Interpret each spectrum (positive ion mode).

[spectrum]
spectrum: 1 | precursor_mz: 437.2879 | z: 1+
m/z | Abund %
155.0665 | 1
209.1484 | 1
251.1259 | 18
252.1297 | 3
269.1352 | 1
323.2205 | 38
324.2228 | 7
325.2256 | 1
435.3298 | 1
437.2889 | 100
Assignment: Ion C23H42NaO6+, likely [M+Na]+ of C23H42O6; structure open. Elutes at 4.7 min.
Peak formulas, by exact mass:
  437.2889 = C23H42NaO6+ precursor
  323.2205 = C17H32NaO4+
  251.1259 = C12H20NaO4+

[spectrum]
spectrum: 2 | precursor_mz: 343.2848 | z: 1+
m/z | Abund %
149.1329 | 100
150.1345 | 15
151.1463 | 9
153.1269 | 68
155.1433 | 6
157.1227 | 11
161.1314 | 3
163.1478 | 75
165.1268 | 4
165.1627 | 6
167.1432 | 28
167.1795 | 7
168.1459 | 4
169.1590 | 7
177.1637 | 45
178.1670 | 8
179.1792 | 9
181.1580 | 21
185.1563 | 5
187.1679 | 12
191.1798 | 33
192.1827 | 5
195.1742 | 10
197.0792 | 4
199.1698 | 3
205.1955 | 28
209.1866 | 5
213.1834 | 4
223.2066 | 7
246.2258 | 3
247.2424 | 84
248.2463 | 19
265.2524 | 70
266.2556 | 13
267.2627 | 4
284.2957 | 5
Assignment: Ion C20H39O4+, likely [M+H]+ of C20H38O4; structure open. Elutes at 4.8 min.
Ranked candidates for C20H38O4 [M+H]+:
  3-hydroxy nonanoic acid-C11:0, CCCCCCCCCCC(=O)OC(CCCCCC)CC(=O)O (30%)
  12-acetyloxyoctadecanoic acid, CCCCCCC(CCCCCCCCCCC(=O)O)OC(C)=O (18%)
  3-Acetoxystearic acid, CCCCCCCCCCCCCCCC(CC(=O)O)OC(C)=O (4%)
  something else (48%)
Peak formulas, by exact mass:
  265.2524 = C18H33O+ loss of C2H6O3
  247.2424 = C18H31+ loss of C2H8O4
  223.2066 = C15H27O+
  195.1742 = C13H23O+
  181.1580 = C12H21O+
  179.1792 = C13H23+
  177.1637 = C13H21+
  169.1590 = C11H21O+
  167.1795 = C12H23+
  167.1432 = C11H19O+
  165.1268 = C11H17O+
  163.1478 = C12H19+
  157.1227 = C9H17O2+
  155.1433 = C10H19O+
  153.1269 = C10H17O+
  149.1329 = C11H17+

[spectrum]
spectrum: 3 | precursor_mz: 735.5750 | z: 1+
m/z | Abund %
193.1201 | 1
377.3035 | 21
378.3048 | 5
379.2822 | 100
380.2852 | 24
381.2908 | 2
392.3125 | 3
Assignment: Ion formula C42H80NaO8+; adduct and structure open. Elutes at 4.9 min.
Peak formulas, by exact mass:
  379.2822 = C21H40NaO4+
  377.3035 = C22H42NaO3+

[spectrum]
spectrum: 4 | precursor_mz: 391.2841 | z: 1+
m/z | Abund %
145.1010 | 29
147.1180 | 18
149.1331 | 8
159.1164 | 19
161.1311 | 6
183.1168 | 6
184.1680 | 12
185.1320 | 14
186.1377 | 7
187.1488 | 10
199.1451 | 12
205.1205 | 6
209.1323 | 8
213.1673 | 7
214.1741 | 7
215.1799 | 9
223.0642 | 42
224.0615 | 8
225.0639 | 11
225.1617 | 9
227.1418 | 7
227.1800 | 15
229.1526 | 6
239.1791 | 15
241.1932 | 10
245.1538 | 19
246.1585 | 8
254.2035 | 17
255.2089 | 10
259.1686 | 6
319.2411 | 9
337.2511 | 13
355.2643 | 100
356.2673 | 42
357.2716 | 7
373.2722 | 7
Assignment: Ion formula C24H39O4+; adduct and structure open. Elutes at 5.0 min.
Ranked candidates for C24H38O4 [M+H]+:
  3a,7k-chenodeoxy-cholic-acid, CC(CCC(=O)O)C1CCC2C3C(=O)CC4CC(O)CCC4(C)C3CCC12C (7%)
  12alpha-hydroxy-3-oxo-5beta-cholan-24-oate, CC(CCC(=O)O)C1CCC2C3CCC4CC(=O)CCC4(C)C3CC(O)C12C (6%)
  3beta-Hydroxy-11-oxo-5beta-cholan-24-oic Acid, CC(CCC(=O)O)C1CCC2C3CCC4CC(O)CCC4(C)C3C(=O)CC12C (4%)
  something else (83%)
Peak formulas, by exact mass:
  355.2643 = C24H35O2+ loss of 2 H2O
  319.2411 = C24H31+ loss of H8O4
  259.1686 = C17H23O2+
  254.2035 = C19H26+•
  245.1538 = C16H21O2+
  227.1800 = C17H23+
  215.1799 = C16H23+
  209.1323 = C16H17+
  187.1488 = C14H19+
  185.1320 = C14H17+
  183.1168 = C14H15+
  159.1164 = C12H15+
  149.1331 = C11H17+
  145.1010 = C11H13+

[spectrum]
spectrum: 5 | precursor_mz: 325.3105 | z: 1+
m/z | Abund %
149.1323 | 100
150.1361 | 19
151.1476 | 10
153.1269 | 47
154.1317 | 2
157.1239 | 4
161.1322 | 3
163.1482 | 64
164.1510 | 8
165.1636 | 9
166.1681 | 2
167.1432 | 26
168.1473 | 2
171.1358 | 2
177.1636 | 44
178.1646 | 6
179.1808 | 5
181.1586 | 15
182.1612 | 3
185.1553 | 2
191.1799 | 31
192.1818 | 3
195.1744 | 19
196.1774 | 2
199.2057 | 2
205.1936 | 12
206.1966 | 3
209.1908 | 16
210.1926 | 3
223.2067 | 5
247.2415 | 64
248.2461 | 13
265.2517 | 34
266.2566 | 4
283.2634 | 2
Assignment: Ion C21H41O2+, likely [M+H]+ of C21H40O2; structure open. Elutes at 5.0 min.
Peak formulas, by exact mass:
  265.2517 = C18H33O+ loss of C3H8O
  247.2415 = C18H31+ loss of C3H10O2
  223.2067 = C15H27O+
  209.1908 = C14H25O+
  195.1744 = C13H23O+
  181.1586 = C12H21O+
  177.1636 = C13H21+
  167.1432 = C11H19O+
  165.1636 = C12H21+
  163.1482 = C12H19+
  153.1269 = C10H17O+
  151.1476 = C11H19+
  149.1323 = C11H17+

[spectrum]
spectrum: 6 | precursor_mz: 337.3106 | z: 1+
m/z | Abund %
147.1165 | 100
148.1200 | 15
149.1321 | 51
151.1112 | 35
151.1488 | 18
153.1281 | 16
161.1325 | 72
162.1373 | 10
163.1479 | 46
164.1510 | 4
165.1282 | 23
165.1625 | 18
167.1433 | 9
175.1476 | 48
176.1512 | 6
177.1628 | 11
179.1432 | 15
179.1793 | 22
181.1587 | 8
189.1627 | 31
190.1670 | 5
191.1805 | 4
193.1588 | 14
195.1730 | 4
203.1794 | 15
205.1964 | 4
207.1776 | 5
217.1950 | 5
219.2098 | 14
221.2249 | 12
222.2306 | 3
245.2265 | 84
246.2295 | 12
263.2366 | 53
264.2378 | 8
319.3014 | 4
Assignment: Ion C22H41O2+, likely [M+H]+ of C22H40O2; structure open. Likely class: Fatty Acyls. Elutes at 5.0 min.
Peak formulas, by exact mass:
  263.2366 = C18H31O+ loss of C4H10O
  193.1588 = C13H21O+
  181.1587 = C12H21O+
  179.1793 = C13H23+
  179.1432 = C12H19O+
  175.1476 = C13H19+
  167.1433 = C11H19O+
  165.1282 = C11H17O+
  163.1479 = C12H19+
  161.1325 = C12H17+
  153.1281 = C10H17O+
  151.1488 = C11H19+
  151.1112 = C10H15O+
  149.1321 = C11H17+
  147.1165 = C11H15+

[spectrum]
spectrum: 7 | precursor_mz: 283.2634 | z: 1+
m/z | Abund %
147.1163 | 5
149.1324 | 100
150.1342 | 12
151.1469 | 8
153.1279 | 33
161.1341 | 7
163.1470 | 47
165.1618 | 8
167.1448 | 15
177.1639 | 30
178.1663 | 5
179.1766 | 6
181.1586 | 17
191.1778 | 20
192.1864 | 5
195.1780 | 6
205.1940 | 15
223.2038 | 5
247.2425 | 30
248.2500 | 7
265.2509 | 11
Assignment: Ion C18H35O2+, likely [M+H]+ of C18H34O2; structure open. Elutes at 5.0 min.
Peak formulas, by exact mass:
  247.2425 = C18H31+ loss of 2 H2O
  181.1586 = C12H21O+
  153.1279 = C10H17O+
  149.1324 = C11H17+
  147.1163 = C11H15+

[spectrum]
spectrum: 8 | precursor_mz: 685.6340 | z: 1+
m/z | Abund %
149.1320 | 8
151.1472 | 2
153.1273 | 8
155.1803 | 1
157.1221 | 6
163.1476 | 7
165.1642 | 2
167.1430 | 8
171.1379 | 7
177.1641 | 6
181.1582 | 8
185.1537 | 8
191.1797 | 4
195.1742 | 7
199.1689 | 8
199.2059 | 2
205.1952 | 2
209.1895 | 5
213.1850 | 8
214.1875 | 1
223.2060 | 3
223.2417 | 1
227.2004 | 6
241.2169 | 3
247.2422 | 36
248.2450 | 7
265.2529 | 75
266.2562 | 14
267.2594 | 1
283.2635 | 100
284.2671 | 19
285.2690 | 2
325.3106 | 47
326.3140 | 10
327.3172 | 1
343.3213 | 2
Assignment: Ion formula C42H85O6+; adduct and structure open. Elutes at 5.0 min.
Peak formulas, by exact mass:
  325.3106 = C21H41O2+
  283.2635 = C18H35O2+
  265.2529 = C18H33O+
  247.2422 = C18H31+
  227.2004 = C14H27O2+
  213.1850 = C13H25O2+
  209.1895 = C14H25O+
  199.1689 = C12H23O2+
  195.1742 = C13H23O+
  191.1797 = C14H23+
  185.1537 = C11H21O2+
  181.1582 = C12H21O+
  177.1641 = C13H21+
  171.1379 = C10H19O2+
  167.1430 = C11H19O+
  163.1476 = C12H19+
  157.1221 = C9H17O2+
  153.1273 = C10H17O+
  149.1320 = C11H17+

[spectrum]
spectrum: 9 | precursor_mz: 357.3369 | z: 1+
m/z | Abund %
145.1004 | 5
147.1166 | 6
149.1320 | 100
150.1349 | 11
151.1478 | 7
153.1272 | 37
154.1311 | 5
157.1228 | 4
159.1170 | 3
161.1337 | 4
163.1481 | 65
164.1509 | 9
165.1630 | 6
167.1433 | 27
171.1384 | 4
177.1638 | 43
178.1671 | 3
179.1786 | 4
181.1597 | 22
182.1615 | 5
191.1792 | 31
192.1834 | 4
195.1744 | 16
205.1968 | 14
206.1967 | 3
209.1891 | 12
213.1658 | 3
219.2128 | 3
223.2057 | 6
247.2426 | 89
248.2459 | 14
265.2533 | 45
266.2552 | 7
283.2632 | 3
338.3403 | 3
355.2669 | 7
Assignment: Ion C22H45O3+, likely [M+H]+ of C22H44O3; structure open. Likely class: Fatty Acyls. Elutes at 5.4 min.
Peak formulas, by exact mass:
  195.1744 = C13H23O+
  191.1792 = C14H23+
  181.1597 = C12H21O+
  177.1638 = C13H21+
  171.1384 = C10H19O2+
  167.1433 = C11H19O+
  165.1630 = C12H21+
  163.1481 = C12H19+
  157.1228 = C9H17O2+
  153.1272 = C10H17O+
  151.1478 = C11H19+
  149.1320 = C11H17+
  147.1166 = C11H15+

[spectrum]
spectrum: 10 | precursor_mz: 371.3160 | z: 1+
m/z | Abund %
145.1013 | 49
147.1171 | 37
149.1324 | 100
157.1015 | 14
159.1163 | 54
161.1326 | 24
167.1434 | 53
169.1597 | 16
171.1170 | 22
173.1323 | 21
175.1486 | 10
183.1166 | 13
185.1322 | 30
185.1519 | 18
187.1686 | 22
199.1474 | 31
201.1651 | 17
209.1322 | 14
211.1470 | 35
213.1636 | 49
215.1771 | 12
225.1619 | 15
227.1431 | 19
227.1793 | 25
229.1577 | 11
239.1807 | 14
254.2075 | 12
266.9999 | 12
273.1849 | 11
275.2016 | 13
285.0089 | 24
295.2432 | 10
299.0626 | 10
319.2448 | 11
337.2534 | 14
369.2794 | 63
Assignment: C22H42O4, [M+H]+, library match (level 2). SMILES CCCCCCCCCCC(=O)OC(CCCCCCCC)CC(=O)O The spectrum does not place double bonds or branches. Elutes at 5.5 min.
Peak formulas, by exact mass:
  199.1474 = C15H19+
  187.1686 = C11H23O2+
  185.1322 = C14H17+
  175.1486 = C13H19+
  173.1323 = C13H17+
  171.1170 = C13H15+
  169.1597 = C11H21O+
  167.1434 = C11H19O+
  161.1326 = C12H17+
  159.1163 = C12H15+
  157.1015 = C12H13+
  149.1324 = C11H17+
  147.1171 = C11H15+
  145.1013 = C11H13+

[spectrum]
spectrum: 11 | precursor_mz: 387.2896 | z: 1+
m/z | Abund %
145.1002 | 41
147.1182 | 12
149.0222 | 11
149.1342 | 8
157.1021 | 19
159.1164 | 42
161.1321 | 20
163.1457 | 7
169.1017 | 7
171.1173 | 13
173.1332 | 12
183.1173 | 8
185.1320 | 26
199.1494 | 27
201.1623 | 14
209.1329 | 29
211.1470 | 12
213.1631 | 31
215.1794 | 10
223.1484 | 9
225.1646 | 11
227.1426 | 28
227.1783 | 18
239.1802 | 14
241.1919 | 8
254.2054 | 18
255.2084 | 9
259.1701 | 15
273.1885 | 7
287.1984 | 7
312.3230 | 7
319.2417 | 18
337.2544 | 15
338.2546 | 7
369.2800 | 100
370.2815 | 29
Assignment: [M+H-2H2O]+ of C25H42O5: Cholic Acid, Methyl Ester, COC(=O)CCC(C)C1CCC2C3C(O)CC4CC(O)CCC4(C)C3CC(O)C12C, or an isomer much like it. Likely class: Steroids and steroid derivatives. Elutes at 5.5 min.
Ranked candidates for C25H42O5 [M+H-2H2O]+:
  Cholic Acid, Methyl Ester, COC(=O)CCC(C)C1CCC2C3C(O)CC4CC(O)CCC4(C)C3CC(O)C12C (44%)
  something else (56%)
Peak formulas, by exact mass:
  369.2800 = C25H37O2+ loss of H2O
  319.2417 = C24H31+ loss of CH8O3
  259.1701 = C17H23O2+
  239.1802 = C18H23+
  227.1426 = C16H19O+
  225.1646 = C17H21+
  215.1794 = C16H23+
  213.1631 = C16H21+
  209.1329 = C16H17+
  185.1320 = C14H17+
  183.1173 = C14H15+
  173.1332 = C13H17+
  171.1173 = C13H15+
  169.1017 = C13H13+
  161.1321 = C12H17+
  159.1164 = C12H15+
  157.1021 = C12H13+

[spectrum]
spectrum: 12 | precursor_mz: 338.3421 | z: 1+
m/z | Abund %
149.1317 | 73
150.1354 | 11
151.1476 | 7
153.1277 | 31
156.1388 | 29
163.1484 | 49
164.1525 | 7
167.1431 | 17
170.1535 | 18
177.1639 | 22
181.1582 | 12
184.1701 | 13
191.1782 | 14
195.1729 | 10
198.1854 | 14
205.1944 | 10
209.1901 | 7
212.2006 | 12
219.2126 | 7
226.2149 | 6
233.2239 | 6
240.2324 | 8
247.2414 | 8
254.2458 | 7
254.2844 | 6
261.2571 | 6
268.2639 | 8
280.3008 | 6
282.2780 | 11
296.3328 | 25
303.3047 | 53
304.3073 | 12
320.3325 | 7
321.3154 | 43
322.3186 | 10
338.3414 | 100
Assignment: Ion C22H44NO+, likely [M+H]+ of C22H43NO; structure open. Elutes at 5.5 min.
Peak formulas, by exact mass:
  338.3414 = C22H44NO+ precursor
  321.3154 = C22H41O+ loss of NH3
  320.3325 = C22H42N+ loss of H2O
  303.3047 = C22H39+ loss of H2O + NH3
  280.3008 = C19H38N+ loss of C3H6O
  268.2639 = C17H34NO+ loss of C5H10
  261.2571 = C19H33+ loss of C3H11NO
  254.2844 = C17H36N+ loss of C5H8O
  240.2324 = C15H30NO+ loss of C7H14
  212.2006 = C13H26NO+
  209.1901 = C14H25O+
  198.1854 = C12H24NO+
  184.1701 = C11H22NO+
  181.1582 = C12H21O+
  177.1639 = C13H21+
  170.1535 = C10H20NO+
  167.1431 = C11H19O+
  163.1484 = C12H19+
  156.1388 = C9H18NO+
  153.1277 = C10H17O+
  151.1476 = C11H19+
  149.1317 = C11H17+

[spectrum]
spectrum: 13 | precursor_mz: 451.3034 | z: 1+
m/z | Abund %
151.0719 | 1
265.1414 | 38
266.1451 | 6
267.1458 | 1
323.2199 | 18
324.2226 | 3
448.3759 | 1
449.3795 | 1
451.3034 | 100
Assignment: Ion C24H44NaO6+, likely [M+Na]+ of C24H44O6; structure open. Elutes at 5.5 min.
Peak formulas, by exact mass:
  451.3034 = C24H44NaO6+ precursor
  323.2199 = C17H32NaO4+
  265.1414 = C13H22NaO4+

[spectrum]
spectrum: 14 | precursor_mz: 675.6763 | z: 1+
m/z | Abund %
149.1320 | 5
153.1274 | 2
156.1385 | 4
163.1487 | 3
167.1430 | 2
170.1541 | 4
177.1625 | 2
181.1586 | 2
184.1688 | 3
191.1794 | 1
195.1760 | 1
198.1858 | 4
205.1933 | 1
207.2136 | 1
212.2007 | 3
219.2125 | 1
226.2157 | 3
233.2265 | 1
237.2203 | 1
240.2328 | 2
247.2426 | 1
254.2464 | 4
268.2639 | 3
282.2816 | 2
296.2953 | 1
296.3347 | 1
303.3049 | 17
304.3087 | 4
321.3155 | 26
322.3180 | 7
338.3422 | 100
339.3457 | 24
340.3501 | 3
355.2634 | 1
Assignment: Ion formula C44H87N2O2+; adduct and structure open. Elutes at 5.6 min.
Peak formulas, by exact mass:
  338.3422 = C22H44NO+
  321.3155 = C22H41O+
  303.3049 = C22H39+
  198.1858 = C12H24NO+
  170.1541 = C10H20NO+
  149.1320 = C11H17+

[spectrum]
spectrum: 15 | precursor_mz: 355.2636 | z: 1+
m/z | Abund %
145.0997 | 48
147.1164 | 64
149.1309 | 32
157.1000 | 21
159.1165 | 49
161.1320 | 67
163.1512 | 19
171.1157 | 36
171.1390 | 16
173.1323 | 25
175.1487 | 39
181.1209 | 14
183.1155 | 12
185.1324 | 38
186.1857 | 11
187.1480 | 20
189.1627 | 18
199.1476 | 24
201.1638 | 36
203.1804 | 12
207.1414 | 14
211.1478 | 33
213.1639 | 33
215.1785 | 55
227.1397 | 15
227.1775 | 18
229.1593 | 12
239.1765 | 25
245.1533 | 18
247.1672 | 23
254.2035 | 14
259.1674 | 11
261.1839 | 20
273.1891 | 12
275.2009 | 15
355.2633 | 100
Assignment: Ion formula C24H35O2+; adduct and structure open. Possibly formed in the source. Elutes at 5.7 min.
Peak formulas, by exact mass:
  355.2633 = C24H35O2+ precursor
  275.2009 = C18H27O2+ loss of C6H8
  261.1839 = C17H25O2+ loss of C7H10
  254.2035 = C19H26+•
  245.1533 = C16H21O2+
  229.1593 = C16H21O+
  213.1639 = C16H21+
  211.1478 = C16H19+
  203.1804 = C15H23+
  201.1638 = C15H21+
  199.1476 = C15H19+
  187.1480 = C14H19+
  185.1324 = C14H17+
  175.1487 = C13H19+
  173.1323 = C13H17+
  161.1320 = C12H17+
  159.1165 = C12H15+
  147.1164 = C11H15+

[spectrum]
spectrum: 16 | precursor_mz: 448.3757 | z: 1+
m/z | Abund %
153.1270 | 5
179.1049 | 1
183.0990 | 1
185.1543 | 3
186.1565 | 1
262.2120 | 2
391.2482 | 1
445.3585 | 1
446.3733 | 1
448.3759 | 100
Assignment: Ion formula C26H51NNaO3+; adduct and structure open. This ion alone may not settle the call. Elutes at 5.8 min.
Peak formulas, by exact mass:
  448.3759 = C26H51NNaO3+ precursor
  185.1543 = C11H21O2+
  183.0990 = C8H16NaO3+
  179.1049 = C9H16NaO2+
  153.1270 = C10H17O+

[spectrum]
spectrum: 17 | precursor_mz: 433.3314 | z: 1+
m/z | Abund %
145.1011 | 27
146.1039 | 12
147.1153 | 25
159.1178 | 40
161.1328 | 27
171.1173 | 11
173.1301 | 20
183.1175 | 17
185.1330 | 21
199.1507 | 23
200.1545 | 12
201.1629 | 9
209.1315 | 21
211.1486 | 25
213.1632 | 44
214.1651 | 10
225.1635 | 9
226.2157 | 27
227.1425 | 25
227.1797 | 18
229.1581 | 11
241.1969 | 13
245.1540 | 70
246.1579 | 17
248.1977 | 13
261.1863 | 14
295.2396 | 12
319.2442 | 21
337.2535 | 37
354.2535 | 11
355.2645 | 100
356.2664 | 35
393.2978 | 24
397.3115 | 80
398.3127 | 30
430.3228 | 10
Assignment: Ion formula C27H45O4+; adduct and structure open. Elutes at 5.9 min.
Ranked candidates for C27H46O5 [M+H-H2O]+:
  CC(C)OC(=O)CCC(C)C1CCC2C3C(O)CC4CC(O)CCC4(C)C3CC(O)C12C (39%)
  CCCOC(=O)CCC(C)C1CCC2C3C(O)CC4CC(O)CCC4(C)C3CC(O)C12C (12%)
  CC(C)OC1CC2CC(O)CCC2(C)C2CC(O)C3(C)C(C(C)CCC(=O)O)CCC3C12 (4%)
  CC(C)OC1CCC2(C)C(C1)CC(O)C1C2CC(O)C2(C)C(C(C)CCC(=O)O)CCC12 (4%)
  something else (41%)
Peak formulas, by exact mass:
  397.3115 = C27H41O2+ loss of 2 H2O
  355.2645 = C24H35O2+ loss of C3H10O2
  337.2535 = C24H33O+ loss of C3H12O3
  245.1540 = C16H21O2+
  229.1581 = C16H21O+
  227.1797 = C17H23+
  227.1425 = C16H19O+
  225.1635 = C17H21+
  213.1632 = C16H21+
  211.1486 = C16H19+
  201.1629 = C15H21+
  185.1330 = C14H17+
  183.1175 = C14H15+
  171.1173 = C13H15+
  161.1328 = C12H17+
  159.1178 = C12H15+
  145.1011 = C11H13+

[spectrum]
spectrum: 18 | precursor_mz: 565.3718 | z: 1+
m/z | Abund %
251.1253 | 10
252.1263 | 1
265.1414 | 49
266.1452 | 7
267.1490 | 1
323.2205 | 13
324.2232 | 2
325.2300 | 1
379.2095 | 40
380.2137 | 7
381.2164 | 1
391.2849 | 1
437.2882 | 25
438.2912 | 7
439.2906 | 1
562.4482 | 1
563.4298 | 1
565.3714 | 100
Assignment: Ion C30H54NaO8+, likely [M+Na]+ of C30H54O8; structure open. Elutes at 6.0 min.
Peak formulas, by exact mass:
  565.3714 = C30H54NaO8+ precursor
  379.2095 = C19H32NaO6+
  265.1414 = C13H22NaO4+
  251.1253 = C12H20NaO4+

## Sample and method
Mass spectrometer: maXis
Study design: Synthetic mixtures of acyl esters were made by esterification with fatty acids of different chain lengths and analysed by LC-MS/MS to create reference MS/MS spectra. These spectra support reverse metabolomics searches of public data. No biological comparison is designed.
Preparation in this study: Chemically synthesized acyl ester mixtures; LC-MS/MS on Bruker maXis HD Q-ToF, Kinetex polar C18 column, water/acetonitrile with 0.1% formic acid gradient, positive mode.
Material: synthetic acyl ester mixture with fatty acid C11:0
Method: LC-MS/MS, maXis Q-ToF, positive mode
Run type: standard
Study: Synthetic mixtures of acyl esters
